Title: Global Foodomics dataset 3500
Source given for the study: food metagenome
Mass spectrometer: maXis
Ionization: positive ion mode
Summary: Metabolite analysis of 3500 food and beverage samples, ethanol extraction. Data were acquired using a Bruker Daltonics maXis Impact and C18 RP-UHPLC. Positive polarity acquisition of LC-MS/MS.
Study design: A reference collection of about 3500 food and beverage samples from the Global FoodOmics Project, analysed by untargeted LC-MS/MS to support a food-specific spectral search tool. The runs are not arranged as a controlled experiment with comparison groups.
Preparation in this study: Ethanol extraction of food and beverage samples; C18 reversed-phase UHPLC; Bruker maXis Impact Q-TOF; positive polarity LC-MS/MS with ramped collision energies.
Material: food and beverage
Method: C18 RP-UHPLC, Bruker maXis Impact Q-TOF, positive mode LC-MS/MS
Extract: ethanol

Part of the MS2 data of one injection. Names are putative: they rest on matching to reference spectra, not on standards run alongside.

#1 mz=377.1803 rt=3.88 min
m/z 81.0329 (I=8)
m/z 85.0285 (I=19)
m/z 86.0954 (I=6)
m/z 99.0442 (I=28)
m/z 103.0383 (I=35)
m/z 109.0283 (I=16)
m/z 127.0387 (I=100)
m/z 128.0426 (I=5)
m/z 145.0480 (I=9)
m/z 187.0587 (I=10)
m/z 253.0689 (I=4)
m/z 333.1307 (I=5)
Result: Ion formula C17H29O9+; adduct and structure open.
Possible structures for C17H30O10 [M+H-H2O]+ (probability): 0.11 CCCC(C)OC1OC(COC(=O)CC(C)(O)CC(=O)O)C(O)C(O)C1O | 0.89 not listed
Peak assignments: 81.0329 C5H5O+ | 85.0285 C4H5O2+ | 99.0442 C5H7O2+ | 103.0383 C4H7O3+ | 109.0283 C6H5O2+ | 127.0387 C6H7O3+ | 145.0480 C6H9O4+ | 187.0587 C8H11O5+ (C9H18O4 lost)

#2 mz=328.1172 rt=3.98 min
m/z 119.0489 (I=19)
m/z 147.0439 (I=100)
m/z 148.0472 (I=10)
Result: Neutral formula C18H17NO5 ([M+H]+); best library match N-Coumaroyltyrosine, SMILES O=C(O)C(Cc1ccc(O)cc1)N=C(O)C=Cc1ccc(O)cc1. Ambiguous: O=C(CCc1ccc(O)cc1)N=C(Cc1ccc(O)cc1)C(=O)O fits too. Compound class: Organic acids and derivatives / Carboxylic acids and derivatives.
Peak assignments: 119.0489 C8H7O+ | 147.0439 C9H7O2+ (C9H11NO3 lost)

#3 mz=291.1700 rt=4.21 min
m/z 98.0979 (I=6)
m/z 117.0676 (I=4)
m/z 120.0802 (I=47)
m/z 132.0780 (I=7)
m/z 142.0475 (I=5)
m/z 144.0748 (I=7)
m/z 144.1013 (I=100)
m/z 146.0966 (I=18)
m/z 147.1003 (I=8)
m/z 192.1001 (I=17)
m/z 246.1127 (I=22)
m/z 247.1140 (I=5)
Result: Ion C16H23N2O3+, likely [M+H]+ of C16H22N2O3; structure open.
Peak assignments: 120.0802 C8H10N+ (C8H13NO3 lost) | 144.1013 C7H14NO2+ (C9H9NO lost) | 146.0966 C10H12N+ (C6H11NO3 lost) | 192.1001 C11H14NO2+ (C5H9NO lost) | 246.1127 C14H16NO3+ (C2H7N lost)

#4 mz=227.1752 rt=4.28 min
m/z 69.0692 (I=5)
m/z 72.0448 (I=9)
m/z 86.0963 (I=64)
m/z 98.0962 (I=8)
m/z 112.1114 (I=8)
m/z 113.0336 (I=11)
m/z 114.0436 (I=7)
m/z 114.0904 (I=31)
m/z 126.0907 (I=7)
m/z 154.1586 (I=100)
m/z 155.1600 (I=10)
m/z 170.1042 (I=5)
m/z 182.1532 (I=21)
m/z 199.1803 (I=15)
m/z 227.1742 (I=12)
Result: Ion formula C12H23N2O2+; adduct and structure open. Class: Carboxylic acids and derivatives.
Peak assignments: 69.0692 C5H9+ (C7H14N2O2 lost) | 72.0448 C3H6NO+ (C9H17NO lost) | 86.0963 C5H12N+ (C7H11NO2 lost) | 98.0962 C6H12N+ (C6H11NO2 lost) | 112.1114 C7H14N+ (C5H9NO2 lost) | 113.0336 C4H5N2O2+ (C8H18 lost) | 114.0904 C6H12NO+ (C6H11NO lost) | 126.0907 C7H12NO+ (C5H11NO lost) | 154.1586 C10H20N+ (C2H3NO2 lost) | 182.1532 C11H20NO+ (CH3NO lost) | 199.1803 C11H23N2O+ (CO lost) | 227.1742 C12H23N2O2+ (precursor)

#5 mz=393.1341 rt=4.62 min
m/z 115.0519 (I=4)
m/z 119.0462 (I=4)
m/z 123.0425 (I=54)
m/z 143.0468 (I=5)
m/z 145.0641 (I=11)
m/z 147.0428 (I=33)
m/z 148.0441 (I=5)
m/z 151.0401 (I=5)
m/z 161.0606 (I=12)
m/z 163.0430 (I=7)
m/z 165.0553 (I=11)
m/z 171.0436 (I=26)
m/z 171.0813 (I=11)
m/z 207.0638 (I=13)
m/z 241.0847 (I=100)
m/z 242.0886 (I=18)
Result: Ion C23H21O6+, likely [M+H]+ of C23H20O6; structure open. Class: Flavonoids.
Possible structures for C23H20O6 [M+H]+ (probability): 0.17 Oc1ccc(C2Oc3c(C=Cc4ccccc4)c(O)cc(O)c3CC2O)cc1O (in silico) | 0.83 not listed
Peak assignments: 123.0425 C7H7O2+ | 145.0641 C10H9O+ | 147.0428 C9H7O2+ | 171.0436 C11H7O2+ | 207.0638 C11H11O4+ (C12H10O2 lost) | 241.0847 C15H13O3+ (C8H8O3 lost)
